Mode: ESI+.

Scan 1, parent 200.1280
short: 55.0547 [C4H7+ loss of C6H11NO3], 70.0654, 74.0966, 82.0654 [C5H8N+ loss of C5H10O3], 83.0491, 86.0965, 100.0758, 101.0595, 118.0861 [C5H12NO2+ loss of C5H6O], 122.0597 [C7H8NO+ loss of C3H10O2], 136.0754 [C8H10NO+ loss of C2H8O2], 155.1257 | medium: 72.0810 [C4H10N+ loss of C6H8O3], 140.0705 [C7H10NO2+ loss of C3H8O], 154.0869 [C8H12NO2+ loss of C2H6O], 182.0807 | tall: 154.1225 [C9H16NO+ loss of CH2O2], 200.1279 [precursor]
Annotation?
C10H18NO3+; most likely C10H17NO3 as [M+H]+. No structure assigned. Class: Carboxylic acids and derivatives. tR 0.5 min.
Possible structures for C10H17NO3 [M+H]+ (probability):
0.08 CCC=CC(=O)NC(C(=O)O)C(C)C (in silico)
0.04 2-(cyclobutanecarbonylamino)-3-methylbutanoic acid, CC(C)C(NC(=O)C1CCC1)C(=O)O
0.88 not listed

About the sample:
Species: Mus musculus
Mass spectrometer: Q Exactive
Study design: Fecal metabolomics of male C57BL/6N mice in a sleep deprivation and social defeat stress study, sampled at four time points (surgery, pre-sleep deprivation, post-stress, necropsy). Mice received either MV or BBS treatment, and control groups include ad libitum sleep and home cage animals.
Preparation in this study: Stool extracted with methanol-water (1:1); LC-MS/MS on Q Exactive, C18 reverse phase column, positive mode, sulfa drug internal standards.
Sleep: ad libitum
Strain: C57BL/6N
Extract: methanol-water (1:1)
Treatment: MV
Material: stool
Method: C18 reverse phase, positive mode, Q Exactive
Latitude and longitude as deposited: 42.06 N, 87.67 W
Time: post stress
Data set: ONR Primary - Stool
